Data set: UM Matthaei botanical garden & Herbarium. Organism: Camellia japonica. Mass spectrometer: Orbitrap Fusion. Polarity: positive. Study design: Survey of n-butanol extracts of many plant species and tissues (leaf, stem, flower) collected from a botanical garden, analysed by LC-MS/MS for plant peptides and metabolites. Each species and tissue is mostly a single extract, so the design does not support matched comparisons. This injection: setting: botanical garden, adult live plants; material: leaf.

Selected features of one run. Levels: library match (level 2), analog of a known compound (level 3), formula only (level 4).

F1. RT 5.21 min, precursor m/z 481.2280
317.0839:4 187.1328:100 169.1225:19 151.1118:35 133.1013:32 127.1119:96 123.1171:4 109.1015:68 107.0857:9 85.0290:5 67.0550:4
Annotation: Ion formula C21H37O12+; adduct and structure open. Likely class: Fatty Acyls. Confidence 0.97.
Peaks: m/z 85.0290 C4H5O2+; m/z 107.0857 C8H11+; m/z 109.1015 C8H13+; m/z 123.1171 C9H15+; m/z 127.1119 C8H15O+; m/z 133.1013 C10H13+; m/z 151.1118 C10H15O+; m/z 169.1225 C10H17O2+; m/z 187.1328 C10H19O3+

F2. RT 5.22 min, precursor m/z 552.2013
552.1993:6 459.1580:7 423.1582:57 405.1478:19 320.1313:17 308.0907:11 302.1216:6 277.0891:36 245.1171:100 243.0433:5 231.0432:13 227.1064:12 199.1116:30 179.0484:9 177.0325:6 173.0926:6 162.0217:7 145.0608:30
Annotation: Ion C25H34N3O9S+, likely [M+H]+ of C25H33N3O9S; structure open. Likely class: Carboxylic acids and derivatives. Confidence 0.98.
Peaks: m/z 145.0608 C5H9N2O3+; m/z 162.0217 C5H8NO3S+; m/z 173.0926 C7H13N2O3+; m/z 177.0325 C5H9N2O3S+; m/z 199.1116 C14H15O+; m/z 231.0432 C8H11N2O4S+; m/z 245.1171 C15H17O3+; m/z 277.0891 C15H17O3S+; m/z 302.1216 C17H20NO2S+; m/z 308.0907 C10H18N3O6S+; m/z 320.1313 C17H22NO3S+; m/z 405.1478 C20H25N2O5S+; m/z 423.1582 C20H27N2O6S+; m/z 459.1580 C23H27N2O6S+ (loss of C2H7NO3); m/z 552.1993 C25H34N3O9S+ (precursor)

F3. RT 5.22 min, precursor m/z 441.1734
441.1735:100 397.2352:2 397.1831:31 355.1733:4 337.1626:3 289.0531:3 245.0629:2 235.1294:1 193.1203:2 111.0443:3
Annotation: Ion C19H30NaO10+, likely [M+Na]+ of C19H30O10; structure open. Confidence 0.96.
Peaks: m/z 111.0443 C6H7O2+; m/z 193.1203 C10H18NaO2+; m/z 245.0629 C8H14NaO7+; m/z 289.0531 C9H14NaO9+; m/z 337.1626 C16H26NaO6+; m/z 355.1733 C16H28NaO7+ (loss of C3H2O3); m/z 397.1831 C18H30NaO8+ (loss of CO2); m/z 441.1735 C19H30NaO10+ (precursor)

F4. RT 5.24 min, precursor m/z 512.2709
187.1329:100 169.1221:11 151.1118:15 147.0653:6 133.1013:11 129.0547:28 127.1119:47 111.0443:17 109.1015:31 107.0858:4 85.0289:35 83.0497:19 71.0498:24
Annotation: Ion C22H42NO12+, likely [M+NH4]+ of C22H38O12; structure open. Confidence 0.99.
Peaks: m/z 71.0498 C4H7O+; m/z 83.0497 C5H7O+; m/z 85.0289 C4H5O2+; m/z 109.1015 C8H13+; m/z 111.0443 C6H7O2+; m/z 127.1119 C8H15O+; m/z 129.0547 C6H9O3+; m/z 133.1013 C10H13+; m/z 147.0653 C6H11O4+; m/z 151.1118 C10H15O+; m/z 169.1221 C10H17O2+; m/z 187.1329 C10H19O3+

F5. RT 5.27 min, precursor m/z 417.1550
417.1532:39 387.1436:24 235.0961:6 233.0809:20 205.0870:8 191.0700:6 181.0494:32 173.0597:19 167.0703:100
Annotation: Ion formula C22H25O8+; adduct and structure open. Likely class: Furanoid lignans. Confidence 0.99.
Candidates for C22H26O9 [M+H-H2O]+, with the chance of each: Ciwujiatone, COc1cc(C(=O)C2COC(c3cc(OC)c(O)c(OC)c3)C2CO)cc(OC)c1O, p=27%; something else, p=73%
Peaks: m/z 167.0703 C9H11O3+; m/z 173.0597 C11H9O2+; m/z 181.0494 C9H9O4+; m/z 191.0700 C11H11O3+; m/z 205.0870 C12H13O3+; m/z 233.0809 C13H13O4+; m/z 235.0961 C13H15O4+; m/z 387.1436 C21H23O7+ (loss of CH2O); m/z 417.1532 C22H25O8+ (precursor)

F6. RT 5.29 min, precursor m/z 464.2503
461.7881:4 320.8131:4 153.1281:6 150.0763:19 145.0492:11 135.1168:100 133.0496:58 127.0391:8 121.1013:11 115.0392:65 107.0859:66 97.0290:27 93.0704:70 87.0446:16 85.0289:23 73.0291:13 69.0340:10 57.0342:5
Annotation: C21H34O10, [M+NH4]+: C1(COC2OC(COC3OCC(O)(CO)C3O)C(O)C(O)C2O)=CCC2CC1C2(C)C or an isomer (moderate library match). Belongs to Lipids and lipid-like molecules > Prenol lipids.
Peaks: m/z 69.0340 C4H5O+; m/z 85.0289 C4H5O2+; m/z 87.0446 C4H7O2+; m/z 93.0704 C7H9+; m/z 97.0290 C5H5O2+; m/z 107.0859 C8H11+; m/z 115.0392 C5H7O3+; m/z 127.0391 C6H7O3+; m/z 133.0496 C5H9O4+; m/z 135.1168 C10H15+; m/z 145.0492 C6H9O4+; m/z 150.0763 C5H12NO4+; m/z 153.1281 C10H17O+

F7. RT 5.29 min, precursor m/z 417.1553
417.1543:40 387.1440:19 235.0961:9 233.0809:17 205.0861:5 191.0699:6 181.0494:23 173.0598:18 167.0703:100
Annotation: Ion formula C22H25O8+; adduct and structure open. Likely class: Furanoid lignans. Confidence 0.99.
Candidates for C22H26O9 [M+H-H2O]+, with the chance of each: Ciwujiatone, COc1cc(C(=O)C2COC(c3cc(OC)c(O)c(OC)c3)C2CO)cc(OC)c1O, p=27%; something else, p=73%
Peaks: m/z 167.0703 C9H11O3+; m/z 173.0598 C11H9O2+; m/z 181.0494 C9H9O4+; m/z 191.0699 C11H11O3+; m/z 205.0861 C12H13O3+; m/z 233.0809 C13H13O4+; m/z 235.0961 C13H15O4+; m/z 387.1440 C21H23O7+ (loss of CH2O); m/z 417.1543 C22H25O8+ (precursor)

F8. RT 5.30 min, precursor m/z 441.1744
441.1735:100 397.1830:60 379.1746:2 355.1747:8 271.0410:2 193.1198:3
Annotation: Ion C19H30NaO10+, likely [M+Na]+ of C19H30O10; structure open. Confidence 0.97.
Peaks: m/z 193.1198 C10H18NaO2+; m/z 355.1747 C18H27O7+ (loss of CH3NaO3); m/z 397.1830 C18H30NaO8+ (loss of CO2); m/z 441.1735 C19H30NaO10+ (precursor)
